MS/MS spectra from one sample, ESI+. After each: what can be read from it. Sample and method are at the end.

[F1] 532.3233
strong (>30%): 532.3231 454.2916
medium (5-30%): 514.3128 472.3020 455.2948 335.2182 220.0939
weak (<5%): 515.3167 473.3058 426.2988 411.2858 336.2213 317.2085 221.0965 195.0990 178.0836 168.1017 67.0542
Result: Likely formula C28H47NO7 ([M+Na]+, ion C28H47NNaO7+). Confidence 0.97. Eluted at 5.7 min.
Peak assignments: 178.0836 C8H13NNaO2+; 195.0990 C9H16NaO3+; 220.0939 C10H15NNaO3+; 335.2182 C18H32NaO4+; 454.2916 C26H41NNaO4+ (loss of C2H6O3); 472.3020 C26H43NNaO5+ (loss of C2H4O2); 514.3128 C28H45NNaO6+ (loss of H2O); 532.3231 precursor

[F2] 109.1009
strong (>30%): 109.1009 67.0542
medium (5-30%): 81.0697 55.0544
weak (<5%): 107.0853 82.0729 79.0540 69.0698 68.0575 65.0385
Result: Ion formula C8H13+; adduct and structure open. Confidence 1.00. Eluted at 5.8 min.
Peak assignments: 55.0544 C4H7+ (loss of C4H6); 67.0542 C5H7+ (loss of C3H6); 81.0697 C6H9+ (loss of C2H4); 109.1009 precursor

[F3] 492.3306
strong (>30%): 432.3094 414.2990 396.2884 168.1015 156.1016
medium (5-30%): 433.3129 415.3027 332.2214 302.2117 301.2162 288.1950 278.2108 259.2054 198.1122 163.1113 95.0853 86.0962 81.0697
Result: Ion formula C28H46NO6+; adduct and structure open. Confidence 0.99. Eluted at 5.7 min.
Peak assignments: 81.0697 C6H9+; 86.0962 C5H12N+; 95.0853 C7H11+; 156.1016 C8H14NO2+; 163.1113 C11H15O+; 168.1015 C9H14NO2+; 198.1122 C10H16NO3+; 259.2054 C18H27O+; 278.2108 C17H28NO2+; 288.1950 C18H26NO2+; 301.2162 C20H29O2+; 302.2117 C19H28NO2+; 332.2214 C20H30NO3+; 396.2884 C26H38NO2+ (loss of C2H8O4); 414.2990 C26H40NO3+ (loss of C2H6O3); 432.3094 C26H42NO4+ (loss of C2H4O2)

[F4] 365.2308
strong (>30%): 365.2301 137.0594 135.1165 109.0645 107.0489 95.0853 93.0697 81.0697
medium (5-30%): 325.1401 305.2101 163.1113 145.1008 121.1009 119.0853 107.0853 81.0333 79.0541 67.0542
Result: Ion formula C21H33O5+; adduct and structure open. Confidence 0.98. Eluted at 5.7 min.
Peak assignments: 67.0542 C5H7+; 79.0541 C6H7+; 81.0333 C5H5O+; 81.0697 C6H9+; 93.0697 C7H9+; 95.0853 C7H11+; 107.0489 C7H7O+; 107.0853 C8H11+; 109.0645 C7H9O+; 119.0853 C9H11+; 135.1165 C10H15+; 137.0594 C8H9O2+; 145.1008 C11H13+; 163.1113 C11H15O+; 305.2101 C19H29O3+ (loss of C2H4O2); 365.2301 precursor

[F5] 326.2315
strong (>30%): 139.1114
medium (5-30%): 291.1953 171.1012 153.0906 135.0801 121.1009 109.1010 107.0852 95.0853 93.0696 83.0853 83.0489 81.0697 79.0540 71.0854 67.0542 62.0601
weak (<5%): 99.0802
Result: Likely formula C18H28O4 ([M+NH4]+, ion C18H32NO4+). Confidence 0.97. Eluted at 5.8 min.
Peak assignments: 67.0542 C5H7+; 71.0854 C5H11+; 79.0540 C6H7+; 81.0697 C6H9+; 83.0489 C5H7O+; 83.0853 C6H11+; 93.0696 C7H9+; 95.0853 C7H11+; 99.0802 C6H11O+; 107.0852 C8H11+; 109.1010 C8H13+; 135.0801 C9H11O+; 139.1114 C9H15O+; 153.0906 C9H13O2+; 171.1012 C9H15O3+; 291.1953 C18H27O3+ (loss of H2O + NH3)

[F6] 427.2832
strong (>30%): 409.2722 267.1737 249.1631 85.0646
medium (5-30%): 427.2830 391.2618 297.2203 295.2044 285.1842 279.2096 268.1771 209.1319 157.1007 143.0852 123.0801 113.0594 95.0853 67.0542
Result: Ion formula C27H39O4+; adduct and structure open. Confidence 0.99. Eluted at 5.7 min.
Peak assignments: 67.0542 C5H7+; 85.0646 C5H9O+; 95.0853 C7H11+; 113.0594 C6H9O2+; 123.0801 C8H11O+; 143.0852 C11H11+; 157.1007 C12H13+; 209.1319 C16H17+; 249.1631 C19H21+; 267.1737 C19H23O+; 279.2096 C21H27+; 285.1842 C19H25O2+; 295.2044 C21H27O+; 297.2203 C21H29O+; 391.2618 C27H35O2+ (loss of 2 H2O); 409.2722 C27H37O3+ (loss of H2O); 427.2830 precursor

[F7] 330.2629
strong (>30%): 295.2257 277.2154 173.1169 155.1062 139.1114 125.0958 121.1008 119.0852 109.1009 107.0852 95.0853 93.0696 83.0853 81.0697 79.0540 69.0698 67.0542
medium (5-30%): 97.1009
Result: Ion formula C18H36NO4+; adduct and structure open. Confidence 1.00. Eluted at 5.8 min.
Peak assignments: 67.0542 C5H7+; 69.0698 C5H9+; 79.0540 C6H7+; 81.0697 C6H9+; 83.0853 C6H11+; 93.0696 C7H9+; 95.0853 C7H11+; 97.1009 C7H13+; 107.0852 C8H11+; 109.1009 C8H13+; 119.0852 C9H11+; 125.0958 C8H13O+; 139.1114 C9H15O+; 155.1062 C9H15O2+; 173.1169 C9H17O3+; 277.2154 C18H29O2+ (loss of 2 H2O + NH3); 295.2257 C18H31O3+ (loss of H2O + NH3)

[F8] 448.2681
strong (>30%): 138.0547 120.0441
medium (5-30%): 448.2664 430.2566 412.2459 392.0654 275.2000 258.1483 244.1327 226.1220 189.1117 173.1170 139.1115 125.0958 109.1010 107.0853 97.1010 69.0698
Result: Ion formula C25H38NO6+; adduct and structure open. Confidence 0.99. Eluted at 5.7 min.
Peak assignments: 69.0698 C5H9+; 97.1010 C7H13+; 107.0853 C8H11+; 109.1010 C8H13+; 120.0441 C7H6NO+; 125.0958 C8H13O+; 138.0547 C7H8NO2+; 139.1115 C9H15O+; 173.1170 C9H17O3+; 189.1117 C9H17O4+; 226.1220 C15H16NO+; 244.1327 C15H18NO2+; 258.1483 C16H20NO2+; 275.2000 C18H27O2+; 412.2459 C25H34NO4+ (loss of 2 H2O); 430.2566 C25H36NO5+ (loss of H2O); 448.2664 precursor

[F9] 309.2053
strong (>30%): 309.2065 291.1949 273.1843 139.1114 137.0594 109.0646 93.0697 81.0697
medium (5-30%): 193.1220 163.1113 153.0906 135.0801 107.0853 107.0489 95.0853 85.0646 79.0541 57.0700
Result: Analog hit: FA 18:2;O3 | [M+H-2H2O]+ | delta +15.9949 | +O. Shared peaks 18, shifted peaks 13. Ion formula C18H29O4+. Treat the relationship as a lead only. Eluted at 5.8 min.
Peak assignments: 79.0541 C6H7+; 81.0697 C6H9+; 85.0646 C5H9O+; 93.0697 C7H9+; 95.0853 C7H11+; 107.0489 C7H7O+; 107.0853 C8H11+; 109.0646 C7H9O+; 135.0801 C9H11O+; 137.0594 C8H9O2+; 139.1114 C9H15O+; 153.0906 C9H13O2+; 163.1113 C11H15O+; 273.1843 C18H25O2+ (loss of 2 H2O); 291.1949 C18H27O3+ (loss of H2O); 309.2065 precursor

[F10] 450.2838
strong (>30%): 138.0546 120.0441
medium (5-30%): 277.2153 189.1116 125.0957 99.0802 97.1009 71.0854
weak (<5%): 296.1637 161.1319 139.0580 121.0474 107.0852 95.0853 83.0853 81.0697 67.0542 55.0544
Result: Likely formula C25H39NO6 ([M+H]+, ion C25H40NO6+). Confidence 0.95. Eluted at 5.7 min.
Peak assignments: 71.0854 C5H11+; 97.1009 C7H13+; 99.0802 C6H11O+; 120.0441 C7H6NO+; 125.0957 C8H13O+; 138.0546 C7H8NO2+; 189.1116 C9H17O4+; 277.2153 C18H29O2+

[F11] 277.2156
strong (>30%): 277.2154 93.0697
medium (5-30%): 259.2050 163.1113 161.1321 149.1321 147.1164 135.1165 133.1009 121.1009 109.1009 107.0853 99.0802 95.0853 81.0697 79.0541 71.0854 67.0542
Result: Ion formula C18H29O2+; adduct and structure open. Confidence 1.00. Eluted at 5.7 min.
Peak assignments: 67.0542 C5H7+; 71.0854 C5H11+; 79.0541 C6H7+; 81.0697 C6H9+; 93.0697 C7H9+; 95.0853 C7H11+; 99.0802 C6H11O+; 107.0853 C8H11+; 109.1009 C8H13+; 135.1165 C10H15+; 147.1164 C11H15+; 149.1321 C11H17+; 161.1321 C12H17+; 163.1113 C11H15O+; 259.2050 C18H27O+ (loss of H2O); 277.2154 precursor

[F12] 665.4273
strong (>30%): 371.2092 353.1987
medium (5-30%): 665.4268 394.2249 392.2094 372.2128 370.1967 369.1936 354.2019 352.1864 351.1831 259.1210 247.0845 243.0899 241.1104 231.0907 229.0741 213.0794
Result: No annotation. Eluted at 5.8 min.

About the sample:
Source: Alternaria
Mass spectrometer: Q Exactive
Study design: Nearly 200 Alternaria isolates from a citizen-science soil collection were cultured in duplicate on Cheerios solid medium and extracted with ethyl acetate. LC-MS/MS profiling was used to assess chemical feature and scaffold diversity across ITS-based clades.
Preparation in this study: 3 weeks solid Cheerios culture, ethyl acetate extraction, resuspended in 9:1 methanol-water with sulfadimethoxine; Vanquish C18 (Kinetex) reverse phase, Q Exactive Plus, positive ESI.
Time: 3 weeks
Method: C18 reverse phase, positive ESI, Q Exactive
Extract: ethyl acetate
Material: fungal culture extract
Data set: Chemical and Genetic Fungal Diversity
MassIVE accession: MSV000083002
